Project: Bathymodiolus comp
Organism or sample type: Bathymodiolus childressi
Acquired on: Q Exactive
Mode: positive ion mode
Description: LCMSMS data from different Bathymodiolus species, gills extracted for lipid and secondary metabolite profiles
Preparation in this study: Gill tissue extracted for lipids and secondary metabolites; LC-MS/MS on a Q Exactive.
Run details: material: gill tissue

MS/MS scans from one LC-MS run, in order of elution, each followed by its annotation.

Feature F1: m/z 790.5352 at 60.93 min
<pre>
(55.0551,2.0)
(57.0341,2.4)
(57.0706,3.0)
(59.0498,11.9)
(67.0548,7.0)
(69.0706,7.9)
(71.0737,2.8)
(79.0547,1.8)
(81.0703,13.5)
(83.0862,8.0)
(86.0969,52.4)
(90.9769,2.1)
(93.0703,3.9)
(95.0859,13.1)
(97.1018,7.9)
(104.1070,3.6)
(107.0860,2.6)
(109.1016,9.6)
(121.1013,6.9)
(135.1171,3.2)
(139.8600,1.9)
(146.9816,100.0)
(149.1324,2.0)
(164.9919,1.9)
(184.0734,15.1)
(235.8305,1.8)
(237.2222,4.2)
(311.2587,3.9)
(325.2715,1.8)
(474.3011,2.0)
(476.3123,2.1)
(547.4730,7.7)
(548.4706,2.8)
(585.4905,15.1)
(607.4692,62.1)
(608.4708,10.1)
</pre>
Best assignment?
C43H78NNaO8P+; most likely C43H78NO8P as [M+Na]+. No structure assigned.
Annotated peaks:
- 59.0498 C3H7O+
- 67.0548 C5H7+
- 69.0706 C5H9+
- 81.0703 C6H9+
- 83.0862 C6H11+
- 86.0969 C5H12N+
- 95.0859 C7H11+
- 97.1018 C7H13+
- 109.1016 C8H13+
- 121.1013 C9H13+
- 146.9816 C2H5NaO4P+
- 237.2222 C16H29O+
- 585.4905 C38H65O4+

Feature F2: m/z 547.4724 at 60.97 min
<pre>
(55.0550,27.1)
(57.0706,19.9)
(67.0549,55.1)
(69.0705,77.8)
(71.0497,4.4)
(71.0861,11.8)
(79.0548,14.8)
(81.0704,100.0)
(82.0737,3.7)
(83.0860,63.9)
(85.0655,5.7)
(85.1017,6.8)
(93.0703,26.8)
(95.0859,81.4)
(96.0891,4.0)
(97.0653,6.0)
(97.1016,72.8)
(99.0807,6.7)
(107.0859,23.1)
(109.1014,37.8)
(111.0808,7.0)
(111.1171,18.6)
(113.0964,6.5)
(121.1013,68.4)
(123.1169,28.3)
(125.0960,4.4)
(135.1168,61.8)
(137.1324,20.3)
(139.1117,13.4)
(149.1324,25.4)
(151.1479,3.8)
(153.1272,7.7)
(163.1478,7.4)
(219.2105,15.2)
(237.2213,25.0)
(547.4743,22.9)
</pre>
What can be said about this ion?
The ion is C35H63O4+. Class: Glycerolipids.
Annotated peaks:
- 55.0550 C4H7+
- 57.0706 C4H9+
- 67.0549 C5H7+
- 69.0705 C5H9+
- 71.0497 C4H7O+
- 71.0861 C5H11+
- 79.0548 C6H7+
- 81.0704 C6H9+
- 83.0860 C6H11+
- 85.0655 C5H9O+
- 85.1017 C6H13+
- 93.0703 C7H9+
- 95.0859 C7H11+
- 97.0653 C6H9O+
- 97.1016 C7H13+
- 99.0807 C6H11O+
- 107.0859 C8H11+
- 109.1014 C8H13+
- 111.0808 C7H11O+
- 111.1171 C8H15+
- 113.0964 C7H13O+
- 121.1013 C9H13+
- 123.1169 C9H15+
- 125.0960 C8H13O+
- 135.1168 C10H15+
- 137.1324 C10H17+
- 139.1117 C9H15O+
- 149.1324 C11H17+
- 153.1272 C10H17O+
- 163.1478 C12H19+
- 219.2105 C16H27+
- 237.2213 C16H29O+
- 547.4743 C35H63O4+ precursor

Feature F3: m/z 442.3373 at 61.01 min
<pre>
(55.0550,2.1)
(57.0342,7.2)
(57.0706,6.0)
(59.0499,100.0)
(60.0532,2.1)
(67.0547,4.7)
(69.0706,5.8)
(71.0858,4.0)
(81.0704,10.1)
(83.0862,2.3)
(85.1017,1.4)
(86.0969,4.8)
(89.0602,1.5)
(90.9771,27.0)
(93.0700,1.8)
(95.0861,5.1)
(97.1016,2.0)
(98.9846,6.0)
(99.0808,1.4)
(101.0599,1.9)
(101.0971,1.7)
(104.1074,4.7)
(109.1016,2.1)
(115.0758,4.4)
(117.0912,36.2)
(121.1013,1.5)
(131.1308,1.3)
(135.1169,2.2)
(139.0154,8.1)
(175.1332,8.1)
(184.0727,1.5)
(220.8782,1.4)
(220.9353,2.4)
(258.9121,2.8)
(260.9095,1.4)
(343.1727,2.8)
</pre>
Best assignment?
[M+NH4]+ of C21H44O8: PPG (7), CC(O)COC(C)COC(C)COC(C)COC(C)COC(C)COC(C)CO, or an isomer much like it. Class: Organooxygen compounds.
Annotated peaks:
- 57.0342 C3H5O+
- 57.0706 C4H9+
- 59.0499 C3H7O+
- 67.0547 C5H7+
- 69.0706 C5H9+
- 71.0858 C5H11+
- 81.0704 C6H9+
- 95.0861 C7H11+
- 115.0758 C6H11O2+
- 117.0912 C6H13O2+
- 175.1332 C9H19O3+
Structure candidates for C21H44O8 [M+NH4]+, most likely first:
- PPG (7), CC(O)COC(C)COC(C)COC(C)COC(C)COC(C)COC(C)CO, p=0.33
- CC(O)COCC(C)OCC(C)OCC(C)OCC(C)OCC(C)OCC(C)O, p=0.06
- other, p=0.61

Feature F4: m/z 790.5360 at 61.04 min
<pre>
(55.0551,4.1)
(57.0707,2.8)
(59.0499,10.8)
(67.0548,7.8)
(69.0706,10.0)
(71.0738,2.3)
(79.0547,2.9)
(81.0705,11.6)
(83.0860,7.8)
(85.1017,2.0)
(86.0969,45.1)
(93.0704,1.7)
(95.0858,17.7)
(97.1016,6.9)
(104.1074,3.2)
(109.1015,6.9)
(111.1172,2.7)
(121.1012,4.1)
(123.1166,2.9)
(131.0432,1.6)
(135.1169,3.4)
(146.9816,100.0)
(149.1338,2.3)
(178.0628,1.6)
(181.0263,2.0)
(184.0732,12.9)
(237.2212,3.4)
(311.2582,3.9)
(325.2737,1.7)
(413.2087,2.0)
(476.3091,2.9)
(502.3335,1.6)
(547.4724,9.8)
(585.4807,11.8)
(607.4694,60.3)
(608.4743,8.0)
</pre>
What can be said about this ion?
C43H78NNaO8P+; most likely C43H78NO8P as [M+Na]+. No structure assigned.
Annotated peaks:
- 55.0551 C4H7+
- 59.0499 C3H7O+
- 67.0548 C5H7+
- 69.0706 C5H9+
- 81.0705 C6H9+
- 83.0860 C6H11+
- 86.0969 C5H12N+
- 95.0858 C7H11+
- 97.1016 C7H13+
- 109.1015 C8H13+
- 121.1012 C9H13+
- 146.9816 C2H5NaO4P+

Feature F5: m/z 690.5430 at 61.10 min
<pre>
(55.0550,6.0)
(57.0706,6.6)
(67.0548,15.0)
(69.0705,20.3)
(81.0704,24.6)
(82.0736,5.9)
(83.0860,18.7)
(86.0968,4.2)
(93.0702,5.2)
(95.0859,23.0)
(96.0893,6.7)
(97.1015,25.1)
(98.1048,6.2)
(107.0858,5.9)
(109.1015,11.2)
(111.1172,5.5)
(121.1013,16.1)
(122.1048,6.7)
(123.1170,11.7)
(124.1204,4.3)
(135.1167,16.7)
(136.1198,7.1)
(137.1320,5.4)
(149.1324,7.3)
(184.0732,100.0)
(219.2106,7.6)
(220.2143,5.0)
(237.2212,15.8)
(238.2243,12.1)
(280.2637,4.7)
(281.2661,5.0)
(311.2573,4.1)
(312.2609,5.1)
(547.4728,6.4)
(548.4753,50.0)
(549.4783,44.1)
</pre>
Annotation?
Lipid: PC O-30:1 (C38H76NO7P, [M+H]+).
Annotated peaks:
- 55.0550 C4H7+
- 57.0706 C4H9+
- 67.0548 C5H7+
- 69.0705 C5H9+
- 81.0704 C6H9+
- 83.0860 C6H11+
- 86.0968 C5H12N+
- 93.0702 C7H9+
- 95.0859 C7H11+
- 97.1015 C7H13+
- 107.0858 C8H11+
- 109.1015 C8H13+
- 111.1172 C8H15+
- 121.1013 C9H13+
- 123.1170 C9H15+
- 135.1167 C10H15+
- 137.1320 C10H17+
- 149.1324 C11H17+
- 184.0732 C5H15NO4P+
- 219.2106 C16H27+
- 237.2212 C16H29O+
- 280.2637 C18H34NO+
- 547.4728 C35H63O4+
- 549.4783 C34H63NO4+•

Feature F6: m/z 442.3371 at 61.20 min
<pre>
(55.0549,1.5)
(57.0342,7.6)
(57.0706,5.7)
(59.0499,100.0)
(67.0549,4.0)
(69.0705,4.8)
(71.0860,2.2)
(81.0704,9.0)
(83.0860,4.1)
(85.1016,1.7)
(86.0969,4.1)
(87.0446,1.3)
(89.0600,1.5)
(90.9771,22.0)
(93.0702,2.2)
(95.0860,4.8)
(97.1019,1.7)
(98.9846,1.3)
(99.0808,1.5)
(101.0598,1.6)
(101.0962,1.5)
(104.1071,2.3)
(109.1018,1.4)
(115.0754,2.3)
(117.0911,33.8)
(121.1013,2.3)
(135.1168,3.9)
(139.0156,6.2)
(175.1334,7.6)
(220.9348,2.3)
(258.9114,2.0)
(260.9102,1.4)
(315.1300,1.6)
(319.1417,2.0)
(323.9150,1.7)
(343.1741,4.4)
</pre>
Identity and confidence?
[M+NH4]+ of C21H44O8: PPG (7), CC(O)COC(C)COC(C)COC(C)COC(C)COC(C)COC(C)CO, or an isomer much like it. Class: Organooxygen compounds.
Annotated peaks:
- 57.0342 C3H5O+
- 57.0706 C4H9+
- 59.0499 C3H7O+
- 67.0549 C5H7+
- 69.0705 C5H9+
- 81.0704 C6H9+
- 83.0860 C6H11+
- 95.0860 C7H11+
- 117.0911 C6H13O2+
- 175.1334 C9H19O3+
Structure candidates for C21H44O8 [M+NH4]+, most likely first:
- PPG (7), CC(O)COC(C)COC(C)COC(C)COC(C)COC(C)COC(C)CO, p=0.33
- CC(O)COCC(C)OCC(C)OCC(C)OCC(C)OCC(C)OCC(C)O, p=0.06
- other, p=0.61

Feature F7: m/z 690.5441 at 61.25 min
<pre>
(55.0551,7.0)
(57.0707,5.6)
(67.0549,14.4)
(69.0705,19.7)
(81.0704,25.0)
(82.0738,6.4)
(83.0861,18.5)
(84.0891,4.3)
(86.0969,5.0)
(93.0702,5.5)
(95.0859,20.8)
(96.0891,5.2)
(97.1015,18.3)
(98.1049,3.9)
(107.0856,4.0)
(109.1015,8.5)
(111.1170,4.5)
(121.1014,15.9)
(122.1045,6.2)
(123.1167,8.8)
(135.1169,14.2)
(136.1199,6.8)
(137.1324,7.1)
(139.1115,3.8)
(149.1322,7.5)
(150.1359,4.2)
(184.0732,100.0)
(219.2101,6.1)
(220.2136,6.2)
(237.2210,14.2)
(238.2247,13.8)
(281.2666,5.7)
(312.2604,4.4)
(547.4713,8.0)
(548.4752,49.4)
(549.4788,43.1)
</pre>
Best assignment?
Lipid: PC O-30:1 (C38H76NO7P, [M+H]+).
Annotated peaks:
- 55.0551 C4H7+
- 57.0707 C4H9+
- 67.0549 C5H7+
- 69.0705 C5H9+
- 81.0704 C6H9+
- 83.0861 C6H11+
- 86.0969 C5H12N+
- 93.0702 C7H9+
- 95.0859 C7H11+
- 97.1015 C7H13+
- 109.1015 C8H13+
- 111.1170 C8H15+
- 121.1014 C9H13+
- 123.1167 C9H15+
- 135.1169 C10H15+
- 137.1324 C10H17+
- 149.1322 C11H17+
- 184.0732 C5H15NO4P+
- 237.2210 C16H29O+

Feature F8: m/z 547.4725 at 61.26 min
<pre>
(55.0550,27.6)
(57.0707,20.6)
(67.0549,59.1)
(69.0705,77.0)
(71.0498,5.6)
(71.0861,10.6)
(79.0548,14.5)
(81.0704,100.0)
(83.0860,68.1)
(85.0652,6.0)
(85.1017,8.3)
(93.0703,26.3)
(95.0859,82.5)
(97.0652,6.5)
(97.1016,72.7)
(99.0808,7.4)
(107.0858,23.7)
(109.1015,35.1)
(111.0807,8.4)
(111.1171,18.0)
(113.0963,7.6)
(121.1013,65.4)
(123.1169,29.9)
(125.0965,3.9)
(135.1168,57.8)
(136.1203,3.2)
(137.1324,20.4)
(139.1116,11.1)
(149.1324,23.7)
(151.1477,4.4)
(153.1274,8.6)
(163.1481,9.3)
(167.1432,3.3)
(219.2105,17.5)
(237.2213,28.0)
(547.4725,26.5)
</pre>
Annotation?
The ion is C35H63O4+. Class: Glycerolipids.
Annotated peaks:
- 55.0550 C4H7+
- 57.0707 C4H9+
- 67.0549 C5H7+
- 69.0705 C5H9+
- 71.0498 C4H7O+
- 71.0861 C5H11+
- 79.0548 C6H7+
- 81.0704 C6H9+
- 83.0860 C6H11+
- 85.0652 C5H9O+
- 85.1017 C6H13+
- 93.0703 C7H9+
- 95.0859 C7H11+
- 97.0652 C6H9O+
- 97.1016 C7H13+
- 99.0808 C6H11O+
- 107.0858 C8H11+
- 109.1015 C8H13+
- 111.0807 C7H11O+
- 111.1171 C8H15+
- 113.0963 C7H13O+
- 121.1013 C9H13+
- 123.1169 C9H15+
- 135.1168 C10H15+
- 137.1324 C10H17+
- 139.1116 C9H15O+
- 149.1324 C11H17+
- 151.1477 C11H19+
- 153.1274 C10H17O+
- 163.1481 C12H19+
- 219.2105 C16H27+
- 237.2213 C16H29O+
- 547.4725 C35H63O4+ precursor

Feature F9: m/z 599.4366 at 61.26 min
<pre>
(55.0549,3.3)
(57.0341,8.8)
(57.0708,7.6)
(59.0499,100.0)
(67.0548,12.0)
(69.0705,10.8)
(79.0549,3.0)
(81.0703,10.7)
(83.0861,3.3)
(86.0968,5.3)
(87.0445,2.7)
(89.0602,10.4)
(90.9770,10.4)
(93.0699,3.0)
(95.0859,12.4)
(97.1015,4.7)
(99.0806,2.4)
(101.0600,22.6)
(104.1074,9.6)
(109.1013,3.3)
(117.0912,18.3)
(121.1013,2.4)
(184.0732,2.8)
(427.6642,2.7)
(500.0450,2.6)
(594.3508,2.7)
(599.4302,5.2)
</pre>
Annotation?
[M+H]+ of C30H62O11: PPG (10), CC(O)COC(C)COC(C)COC(C)COC(C)COC(C)COC(C)COC(C)COC(C)COC(C)CO, or an isomer much like it.
Annotated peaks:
- 57.0341 C3H5O+
- 57.0708 C4H9+
- 59.0499 C3H7O+
- 67.0548 C5H7+
- 69.0705 C5H9+
- 81.0703 C6H9+
- 89.0602 C4H9O2+
- 95.0859 C7H11+
- 97.1015 C7H13+
- 101.0600 C5H9O2+
- 117.0912 C6H13O2+
Structure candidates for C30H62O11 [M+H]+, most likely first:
- PPG (10), CC(O)COC(C)COC(C)COC(C)COC(C)COC(C)COC(C)COC(C)COC(C)COC(C)CO, p=0.50
- CC(O)COC(C)COC(C)COC(C)COC(C)COCC(C)OCC(C)OCC(C)OCC(C)OCC(C)O, p=0.11
- other, p=0.39

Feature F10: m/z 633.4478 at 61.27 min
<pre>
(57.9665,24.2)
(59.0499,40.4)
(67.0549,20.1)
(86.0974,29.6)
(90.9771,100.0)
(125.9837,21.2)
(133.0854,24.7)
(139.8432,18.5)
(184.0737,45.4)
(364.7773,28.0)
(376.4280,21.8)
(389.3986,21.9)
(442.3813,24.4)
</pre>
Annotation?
Unknown.

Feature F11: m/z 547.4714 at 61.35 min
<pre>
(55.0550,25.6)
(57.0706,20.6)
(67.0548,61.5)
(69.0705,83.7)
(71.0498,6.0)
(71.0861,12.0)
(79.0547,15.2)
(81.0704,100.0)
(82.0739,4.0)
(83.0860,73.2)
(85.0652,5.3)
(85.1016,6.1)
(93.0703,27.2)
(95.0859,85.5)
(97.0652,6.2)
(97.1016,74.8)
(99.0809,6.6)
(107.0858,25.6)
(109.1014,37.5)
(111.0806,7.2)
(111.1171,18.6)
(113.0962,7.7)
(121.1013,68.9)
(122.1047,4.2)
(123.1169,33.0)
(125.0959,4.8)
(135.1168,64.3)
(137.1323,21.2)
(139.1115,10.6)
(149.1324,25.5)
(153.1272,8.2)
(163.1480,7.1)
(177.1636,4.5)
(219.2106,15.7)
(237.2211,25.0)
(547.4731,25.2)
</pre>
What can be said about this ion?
The ion is C35H63O4+. Class: Glycerolipids.
Annotated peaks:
- 55.0550 C4H7+
- 57.0706 C4H9+
- 67.0548 C5H7+
- 69.0705 C5H9+
- 71.0498 C4H7O+
- 71.0861 C5H11+
- 79.0547 C6H7+
- 81.0704 C6H9+
- 83.0860 C6H11+
- 85.0652 C5H9O+
- 85.1016 C6H13+
- 93.0703 C7H9+
- 95.0859 C7H11+
- 97.0652 C6H9O+
- 97.1016 C7H13+
- 99.0809 C6H11O+
- 107.0858 C8H11+
- 109.1014 C8H13+
- 111.0806 C7H11O+
- 111.1171 C8H15+
- 113.0962 C7H13O+
- 121.1013 C9H13+
- 123.1169 C9H15+
- 125.0959 C8H13O+
- 135.1168 C10H15+
- 137.1323 C10H17+
- 139.1115 C9H15O+
- 149.1324 C11H17+
- 153.1272 C10H17O+
- 163.1480 C12H19+
- 177.1636 C13H21+
- 219.2106 C16H27+
- 237.2211 C16H29O+
- 547.4731 C35H63O4+ precursor

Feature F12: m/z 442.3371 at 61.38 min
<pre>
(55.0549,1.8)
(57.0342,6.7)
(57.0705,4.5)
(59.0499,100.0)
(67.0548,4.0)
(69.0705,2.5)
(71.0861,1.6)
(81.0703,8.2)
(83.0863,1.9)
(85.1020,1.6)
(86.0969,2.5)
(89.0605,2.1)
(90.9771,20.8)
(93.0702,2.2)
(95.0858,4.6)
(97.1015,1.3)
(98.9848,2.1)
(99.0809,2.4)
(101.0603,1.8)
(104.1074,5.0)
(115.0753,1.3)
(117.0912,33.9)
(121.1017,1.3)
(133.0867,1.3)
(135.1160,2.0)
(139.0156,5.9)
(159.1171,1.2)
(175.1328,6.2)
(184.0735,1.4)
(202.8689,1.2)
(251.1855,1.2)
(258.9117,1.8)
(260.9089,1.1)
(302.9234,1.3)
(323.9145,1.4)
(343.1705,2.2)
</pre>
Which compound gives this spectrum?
[M+NH4]+ of C21H44O8: PPG (7), CC(O)COC(C)COC(C)COC(C)COC(C)COC(C)COC(C)CO, or an isomer much like it. Class: Organooxygen compounds.
Annotated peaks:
- 57.0342 C3H5O+
- 57.0705 C4H9+
- 59.0499 C3H7O+
- 67.0548 C5H7+
- 81.0703 C6H9+
- 95.0858 C7H11+
- 117.0912 C6H13O2+
- 175.1328 C9H19O3+
Structure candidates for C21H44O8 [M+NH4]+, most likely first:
- PPG (7), CC(O)COC(C)COC(C)COC(C)COC(C)COC(C)COC(C)CO, p=0.33
- CC(O)COCC(C)OCC(C)OCC(C)OCC(C)OCC(C)OCC(C)O, p=0.06
- other, p=0.61

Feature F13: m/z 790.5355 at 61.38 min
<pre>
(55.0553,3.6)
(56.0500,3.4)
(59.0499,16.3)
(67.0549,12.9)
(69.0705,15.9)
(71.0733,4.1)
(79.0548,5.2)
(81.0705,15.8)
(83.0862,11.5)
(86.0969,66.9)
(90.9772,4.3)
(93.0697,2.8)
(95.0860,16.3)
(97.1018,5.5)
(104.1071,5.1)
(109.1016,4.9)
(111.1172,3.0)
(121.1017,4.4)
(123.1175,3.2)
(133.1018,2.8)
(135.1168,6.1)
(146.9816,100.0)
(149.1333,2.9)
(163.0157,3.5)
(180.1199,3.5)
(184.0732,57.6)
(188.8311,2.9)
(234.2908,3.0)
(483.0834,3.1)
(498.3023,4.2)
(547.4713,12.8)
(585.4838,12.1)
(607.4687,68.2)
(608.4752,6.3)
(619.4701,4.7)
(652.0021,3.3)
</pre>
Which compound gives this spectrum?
C43H78NNaO8P+; most likely C43H78NO8P as [M+Na]+. No structure assigned. Class: Glycerophospholipids.
Annotated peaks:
- 59.0499 C3H7O+
- 67.0549 C5H7+
- 69.0705 C5H9+
- 79.0548 C6H7+
- 81.0705 C6H9+
- 83.0862 C6H11+
- 86.0969 C5H12N+
- 95.0860 C7H11+
- 97.1018 C7H13+
- 104.1071 C5H14NO+
- 109.1016 C8H13+
- 121.1017 C9H13+
- 135.1168 C10H15+
- 146.9816 C2H5NaO4P+
- 547.4713 C33H64NaO4+

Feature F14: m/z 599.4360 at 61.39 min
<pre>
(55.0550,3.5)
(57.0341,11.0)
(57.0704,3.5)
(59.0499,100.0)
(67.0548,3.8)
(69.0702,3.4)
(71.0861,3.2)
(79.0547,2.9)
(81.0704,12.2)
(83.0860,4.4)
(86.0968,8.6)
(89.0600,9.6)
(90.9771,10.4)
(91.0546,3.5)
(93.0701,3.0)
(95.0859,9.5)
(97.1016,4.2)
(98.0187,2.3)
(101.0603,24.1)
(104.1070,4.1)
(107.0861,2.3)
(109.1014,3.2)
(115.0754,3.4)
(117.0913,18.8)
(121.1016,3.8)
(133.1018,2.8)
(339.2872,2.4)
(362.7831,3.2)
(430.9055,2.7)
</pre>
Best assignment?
[M+H]+ of C30H62O11: PPG (10), CC(O)COC(C)COC(C)COC(C)COC(C)COC(C)COC(C)COC(C)COC(C)COC(C)CO, or an isomer much like it. Class: Organooxygen compounds.
Annotated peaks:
- 57.0341 C3H5O+
- 59.0499 C3H7O+
- 81.0704 C6H9+
- 83.0860 C6H11+
- 89.0600 C4H9O2+
- 95.0859 C7H11+
- 97.1016 C7H13+
- 101.0603 C5H9O2+
- 117.0913 C6H13O2+
Structure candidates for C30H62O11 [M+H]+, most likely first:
- PPG (10), CC(O)COC(C)COC(C)COC(C)COC(C)COC(C)COC(C)COC(C)COC(C)COC(C)CO, p=0.50
- CC(O)COC(C)COC(C)COC(C)COC(C)COCC(C)OCC(C)OCC(C)OCC(C)OCC(C)O, p=0.11
- other, p=0.39

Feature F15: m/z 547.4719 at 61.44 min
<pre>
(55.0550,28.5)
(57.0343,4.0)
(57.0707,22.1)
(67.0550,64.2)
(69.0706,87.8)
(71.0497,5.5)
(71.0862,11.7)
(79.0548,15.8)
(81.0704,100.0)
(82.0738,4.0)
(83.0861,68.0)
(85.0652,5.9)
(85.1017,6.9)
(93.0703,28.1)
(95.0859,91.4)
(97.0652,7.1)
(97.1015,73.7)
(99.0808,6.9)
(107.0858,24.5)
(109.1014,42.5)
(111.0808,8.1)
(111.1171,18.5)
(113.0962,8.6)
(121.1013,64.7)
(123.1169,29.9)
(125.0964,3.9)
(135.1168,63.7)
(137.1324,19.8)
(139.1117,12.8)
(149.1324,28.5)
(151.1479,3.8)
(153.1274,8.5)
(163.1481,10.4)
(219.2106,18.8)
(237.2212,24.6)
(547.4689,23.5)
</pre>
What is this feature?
The ion is C35H63O4+. Class: Glycerolipids.
Annotated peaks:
- 55.0550 C4H7+
- 57.0343 C3H5O+
- 57.0707 C4H9+
- 67.0550 C5H7+
- 69.0706 C5H9+
- 71.0497 C4H7O+
- 71.0862 C5H11+
- 79.0548 C6H7+
- 81.0704 C6H9+
- 83.0861 C6H11+
- 85.0652 C5H9O+
- 85.1017 C6H13+
- 93.0703 C7H9+
- 95.0859 C7H11+
- 97.0652 C6H9O+
- 97.1015 C7H13+
- 99.0808 C6H11O+
- 107.0858 C8H11+
- 109.1014 C8H13+
- 111.0808 C7H11O+
- 111.1171 C8H15+
- 113.0962 C7H13O+
- 121.1013 C9H13+
- 123.1169 C9H15+
- 135.1168 C10H15+
- 137.1324 C10H17+
- 139.1117 C9H15O+
- 149.1324 C11H17+
- 153.1274 C10H17O+
- 163.1481 C12H19+
- 219.2106 C16H27+
- 237.2212 C16H29O+
- 547.4689 C35H63O4+ precursor

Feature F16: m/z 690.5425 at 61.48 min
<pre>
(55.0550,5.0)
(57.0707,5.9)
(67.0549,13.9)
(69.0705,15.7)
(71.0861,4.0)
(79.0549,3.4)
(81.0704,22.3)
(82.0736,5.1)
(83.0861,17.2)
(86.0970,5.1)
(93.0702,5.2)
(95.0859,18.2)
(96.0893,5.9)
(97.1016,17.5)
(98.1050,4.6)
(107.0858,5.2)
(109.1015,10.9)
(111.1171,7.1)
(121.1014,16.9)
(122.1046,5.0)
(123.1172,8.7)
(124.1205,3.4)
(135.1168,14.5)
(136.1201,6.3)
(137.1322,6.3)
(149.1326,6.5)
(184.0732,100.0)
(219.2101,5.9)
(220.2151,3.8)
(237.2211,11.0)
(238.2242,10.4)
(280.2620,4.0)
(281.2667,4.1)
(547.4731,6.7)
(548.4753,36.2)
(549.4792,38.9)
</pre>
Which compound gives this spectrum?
ether phosphatidylcholine; PC O-30:1; C38H76NO7P; [M+H]+. Only the total of carbons and double bonds is known.
Annotated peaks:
- 55.0550 C4H7+
- 57.0707 C4H9+
- 67.0549 C5H7+
- 69.0705 C5H9+
- 81.0704 C6H9+
- 83.0861 C6H11+
- 86.0970 C5H12N+
- 93.0702 C7H9+
- 95.0859 C7H11+
- 97.1016 C7H13+
- 107.0858 C8H11+
- 109.1015 C8H13+
- 111.1171 C8H15+
- 121.1014 C9H13+
- 123.1172 C9H15+
- 135.1168 C10H15+
- 137.1322 C10H17+
- 149.1326 C11H17+
- 184.0732 C5H15NO4P+
- 237.2211 C16H29O+
- 547.4731 C35H63O4+

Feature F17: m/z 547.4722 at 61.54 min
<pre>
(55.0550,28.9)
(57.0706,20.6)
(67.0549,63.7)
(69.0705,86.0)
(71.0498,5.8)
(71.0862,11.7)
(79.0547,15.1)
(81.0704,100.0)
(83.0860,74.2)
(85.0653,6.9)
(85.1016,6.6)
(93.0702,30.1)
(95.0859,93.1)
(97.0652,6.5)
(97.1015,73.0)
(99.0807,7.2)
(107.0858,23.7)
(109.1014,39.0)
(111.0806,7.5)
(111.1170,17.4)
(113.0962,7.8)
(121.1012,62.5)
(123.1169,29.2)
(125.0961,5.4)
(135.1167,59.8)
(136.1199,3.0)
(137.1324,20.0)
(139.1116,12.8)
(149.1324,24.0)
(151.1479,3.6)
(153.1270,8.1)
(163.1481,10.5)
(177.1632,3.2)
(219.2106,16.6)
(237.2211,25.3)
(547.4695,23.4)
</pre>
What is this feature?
The ion is C35H63O4+.
Annotated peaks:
- 55.0550 C4H7+
- 57.0706 C4H9+
- 67.0549 C5H7+
- 69.0705 C5H9+
- 71.0498 C4H7O+
- 71.0862 C5H11+
- 79.0547 C6H7+
- 81.0704 C6H9+
- 83.0860 C6H11+
- 85.0653 C5H9O+
- 85.1016 C6H13+
- 93.0702 C7H9+
- 95.0859 C7H11+
- 97.0652 C6H9O+
- 97.1015 C7H13+
- 99.0807 C6H11O+
- 107.0858 C8H11+
- 109.1014 C8H13+
- 111.0806 C7H11O+
- 111.1170 C8H15+
- 113.0962 C7H13O+
- 121.1012 C9H13+
- 123.1169 C9H15+
- 125.0961 C8H13O+
- 135.1167 C10H15+
- 137.1324 C10H17+
- 139.1116 C9H15O+
- 149.1324 C11H17+
- 153.1270 C10H17O+
- 163.1481 C12H19+
- 219.2106 C16H27+
- 237.2211 C16H29O+
- 547.4695 C35H63O4+ precursor

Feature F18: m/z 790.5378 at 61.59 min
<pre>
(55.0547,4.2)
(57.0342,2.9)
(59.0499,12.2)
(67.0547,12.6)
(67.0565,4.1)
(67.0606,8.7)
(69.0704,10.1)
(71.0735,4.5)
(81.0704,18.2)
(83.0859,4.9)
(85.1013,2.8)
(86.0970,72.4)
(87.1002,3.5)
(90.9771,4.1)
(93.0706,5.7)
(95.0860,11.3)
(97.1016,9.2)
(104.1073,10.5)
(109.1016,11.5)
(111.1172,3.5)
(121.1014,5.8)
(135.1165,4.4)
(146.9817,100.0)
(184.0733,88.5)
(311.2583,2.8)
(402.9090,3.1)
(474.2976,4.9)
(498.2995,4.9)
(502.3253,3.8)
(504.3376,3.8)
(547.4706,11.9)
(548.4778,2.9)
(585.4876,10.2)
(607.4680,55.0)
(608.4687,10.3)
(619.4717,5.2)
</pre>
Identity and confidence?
C43H78NNaO8P+; most likely C43H78NO8P as [M+Na]+. No structure assigned. Class: Glycerophospholipids.
Annotated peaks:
- 55.0547 C4H7+
- 59.0499 C3H7O+
- 67.0547 C5H7+
- 69.0704 C5H9+
- 81.0704 C6H9+
- 83.0859 C6H11+
- 86.0970 C5H12N+
- 93.0706 C7H9+
- 95.0860 C7H11+
- 97.1016 C7H13+
- 104.1073 C5H14NO+
- 109.1016 C8H13+
- 121.1014 C9H13+
- 135.1165 C10H15+
- 146.9817 C2H5NaO4P+
- 474.2976 C22H46NNaO6P+
- 498.2995 C26H45NO6P+
- 547.4706 C33H64NaO4+
